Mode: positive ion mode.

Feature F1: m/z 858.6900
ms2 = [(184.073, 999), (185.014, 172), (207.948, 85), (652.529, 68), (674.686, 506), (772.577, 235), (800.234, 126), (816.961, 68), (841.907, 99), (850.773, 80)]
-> Lipid: PC 41:1 (C49H96NO8P, [M+H]+). RT 3834 s.
Peaks:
  184.073: C5H15NO4P+
  652.529: C35H75NO7P+

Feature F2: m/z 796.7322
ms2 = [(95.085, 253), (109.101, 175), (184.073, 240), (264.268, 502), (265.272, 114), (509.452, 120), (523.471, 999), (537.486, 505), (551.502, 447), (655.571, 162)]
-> The ion is C49H98NO6+. Likely class: Glycerolipids. RT 4227 s.
Peaks:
  95.085: C7H11+
  109.101: C8H13+
  184.073: C9H12O4+•
  264.268: C18H34N+
  523.471: C33H63O4+
  537.486: C34H65O4+
  551.502: C35H67O4+

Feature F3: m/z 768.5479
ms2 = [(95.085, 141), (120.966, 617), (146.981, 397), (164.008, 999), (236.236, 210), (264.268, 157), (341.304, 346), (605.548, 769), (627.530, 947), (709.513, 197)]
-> The ion is C41H80NNaO8P+. Likely class: Glycerophospholipids. RT 3550 s.
Peaks:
  95.085: C7H11+
  146.981: C2H5NaO4P+
  164.008: C2H8NNaO4P+
  236.236: C16H30N+
  264.268: C18H34N+
  341.304: C21H41O3+
  627.530: C39H72NaO4+

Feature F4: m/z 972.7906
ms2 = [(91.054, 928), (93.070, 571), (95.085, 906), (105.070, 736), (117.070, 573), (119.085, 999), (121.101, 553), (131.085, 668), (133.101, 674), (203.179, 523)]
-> The ion is C63H106NO6+. Likely class: Glycerolipids. RT 4167 s.
Peaks:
  91.054: C7H7+
  93.070: C7H9+
  95.085: C7H11+
  105.070: C8H9+
  117.070: C9H9+
  119.085: C9H11+
  121.101: C9H13+
  131.085: C10H11+
  133.101: C10H13+
  203.179: C15H23+

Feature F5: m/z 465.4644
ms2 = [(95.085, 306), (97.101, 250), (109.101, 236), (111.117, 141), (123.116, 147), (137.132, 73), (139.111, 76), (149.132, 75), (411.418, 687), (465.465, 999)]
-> The ion is best explained as C31H61O2+. RT 3747 s.
Peaks:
  95.085: C7H11+
  97.101: C7H13+
  109.101: C8H13+
  111.117: C8H15+
  123.116: C9H15+
  137.132: C10H17+
  139.111: C9H15O+
  149.132: C11H17+
  411.418: C27H55O2+
  465.465: C31H61O2+ precursor

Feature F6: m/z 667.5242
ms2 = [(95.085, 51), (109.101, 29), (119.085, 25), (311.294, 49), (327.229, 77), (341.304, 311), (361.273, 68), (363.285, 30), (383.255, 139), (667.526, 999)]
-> Ion formula probably C41H72NaO5+. RT 3686 s.
Peaks:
  95.085: C7H11+
  109.101: C8H13+
  119.085: C9H11+
  311.294: C20H39O2+
  327.229: C20H32NaO2+
  341.304: C21H41O3+
  361.273: C23H37O3+
  363.285: C21H40NaO3+
  383.255: C23H36NaO3+
  667.526: C41H72NaO5+ precursor

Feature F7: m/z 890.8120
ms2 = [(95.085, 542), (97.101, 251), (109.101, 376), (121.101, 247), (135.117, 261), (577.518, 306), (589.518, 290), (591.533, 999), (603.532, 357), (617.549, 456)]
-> [M+NH4]+ of TG 53:2, C56H104O6 (rule-based lipid annotation). Only the total of carbons and double bonds is known. RT 4317 s.
Peaks:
  95.085: C7H11+
  97.101: C7H13+
  109.101: C8H13+
  121.101: C9H13+
  135.117: C10H15+
  577.518: C37H69O4+
  589.518: C38H69O4+
  591.533: C38H71O4+
  603.532: C39H71O4+
  617.549: C40H73O4+

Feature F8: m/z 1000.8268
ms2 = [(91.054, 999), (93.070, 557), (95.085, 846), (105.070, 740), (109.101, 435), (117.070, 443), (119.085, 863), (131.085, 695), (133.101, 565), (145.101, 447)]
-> Ion C65H110NO6+, likely [M+NH4]+ of C65H106O6; structure open. Likely class: Glycerolipids. RT 4256 s.
Peaks:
  91.054: C7H7+
  93.070: C7H9+
  95.085: C7H11+
  105.070: C8H9+
  109.101: C8H13+
  117.070: C9H9+
  119.085: C9H11+
  131.085: C10H11+
  133.101: C10H13+
  145.101: C11H13+

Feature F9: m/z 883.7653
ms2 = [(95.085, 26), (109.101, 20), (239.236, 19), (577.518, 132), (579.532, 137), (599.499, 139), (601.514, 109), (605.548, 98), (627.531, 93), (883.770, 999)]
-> Ion C55H104NaO6+, likely [M+Na]+ of C55H104O6; structure open. Likely class: Glycerolipids. RT 4337 s.
Peaks:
  95.085: C7H11+
  109.101: C8H13+
  239.236: C16H31O+
  599.499: C37H68NaO4+
  601.514: C37H70NaO4+
  627.531: C39H72NaO4+
  883.770: C55H104NaO6+ precursor

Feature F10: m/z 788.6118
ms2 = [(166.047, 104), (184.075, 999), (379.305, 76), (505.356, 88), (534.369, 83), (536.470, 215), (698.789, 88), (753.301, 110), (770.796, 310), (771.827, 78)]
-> Ion C44H87NO8P+, likely [M+H]+ of C44H86NO8P; structure open. Likely class: Glycerophospholipids. RT 4262 s.
Peaks:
  184.075: C12H10NO+

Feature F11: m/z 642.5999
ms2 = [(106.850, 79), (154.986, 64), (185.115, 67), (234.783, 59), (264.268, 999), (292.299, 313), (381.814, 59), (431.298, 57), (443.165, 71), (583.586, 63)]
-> The ion is C39H80NO5+. Likely class: Sphingolipids. RT 3907 s.
Peaks:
  264.268: C18H34N+
  292.299: C20H38N+

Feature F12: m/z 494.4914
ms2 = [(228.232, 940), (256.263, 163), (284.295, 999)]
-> The ion is C32H64NO2+. RT 3725 s.
Peaks:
  228.232: C14H30NO+
  256.263: C16H34NO+
  284.295: C18H38NO+

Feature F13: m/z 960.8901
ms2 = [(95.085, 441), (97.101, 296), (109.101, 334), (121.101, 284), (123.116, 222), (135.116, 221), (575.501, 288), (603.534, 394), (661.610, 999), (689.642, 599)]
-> Lipid: TG 58:2 (C61H114O6, [M+NH4]+). Sum composition; the individual chains are not resolved. RT 4412 s.
Peaks:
  95.085: C7H11+
  97.101: C7H13+
  109.101: C8H13+
  121.101: C9H13+
  123.116: C9H15+
  135.116: C10H15+
  575.501: C37H67O4+
  603.534: C39H71O4+
  661.610: C43H81O4+
  689.642: C45H85O4+

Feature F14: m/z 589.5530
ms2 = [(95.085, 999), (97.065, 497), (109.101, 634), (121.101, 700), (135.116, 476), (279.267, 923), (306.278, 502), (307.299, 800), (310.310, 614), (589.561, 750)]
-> Ion formula probably C39H73O3+. RT 3590 s.
Peaks:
  95.085: C7H11+
  97.065: C6H9O+
  109.101: C8H13+
  121.101: C9H13+
  135.116: C10H15+
  279.267: C19H35O+
  307.299: C21H39O+
  589.561: C39H73O3+ precursor

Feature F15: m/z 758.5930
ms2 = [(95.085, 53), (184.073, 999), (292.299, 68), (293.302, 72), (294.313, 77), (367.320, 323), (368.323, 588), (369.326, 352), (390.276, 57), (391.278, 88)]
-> Unknown. RT 3602 s.

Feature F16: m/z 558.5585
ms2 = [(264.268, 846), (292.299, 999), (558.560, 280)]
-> The ion is C38H72NO+. RT 3686 s.
Peaks:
  264.268: C18H34N+
  292.299: C20H38N+
  558.560: C38H72NO+ precursor

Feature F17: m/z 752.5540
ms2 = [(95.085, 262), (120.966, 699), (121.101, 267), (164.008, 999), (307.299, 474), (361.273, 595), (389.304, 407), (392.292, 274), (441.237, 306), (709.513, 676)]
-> The ion is C41H80NNaO7P+. Likely class: Glycerophospholipids. Another ion of the same compound would help confirm this. RT 3629 s.
Peaks:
  95.085: C7H11+
  121.101: C9H13+
  164.008: C2H8NNaO4P+
  307.299: C21H39O+
  361.273: C23H37O3+
  389.304: C25H41O3+
  441.237: C21H39NaO6P+
  709.513: C39H75NaO7P+

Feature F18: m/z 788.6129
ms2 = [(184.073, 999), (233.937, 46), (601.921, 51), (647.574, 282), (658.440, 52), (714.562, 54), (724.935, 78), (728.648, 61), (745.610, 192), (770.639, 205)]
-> Lipid: PC 36:1 (C44H86NO8P, [M+H]+). Only the total of carbons and double bonds is known. RT 5079 s.
Peaks:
  184.073: C5H15NO4P+
  647.574: C38H80O5P+
  745.610: C43H86O7P+

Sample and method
Organism: Mus musculus
Instrument: LTQ Orbitrap Velos
Preparation in this study: MPLEx chloroform/methanol extraction of homogenized cortex, lipid phase analysed by reversed-phase LC-MS/MS (C18 HSS T3 150 mm column), positive mode, LTQ Orbitrap Velos.
Study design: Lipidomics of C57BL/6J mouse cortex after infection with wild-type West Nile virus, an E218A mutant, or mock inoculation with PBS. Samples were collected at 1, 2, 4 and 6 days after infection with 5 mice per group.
Material: brain cortex
Extract: MPLEx chloroform/methanol, lipid phase
Strain: C57BL/6J
Time: 1 days
Method: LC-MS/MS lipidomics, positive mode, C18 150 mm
Treatment: West Nile virus E218A mutant
Title: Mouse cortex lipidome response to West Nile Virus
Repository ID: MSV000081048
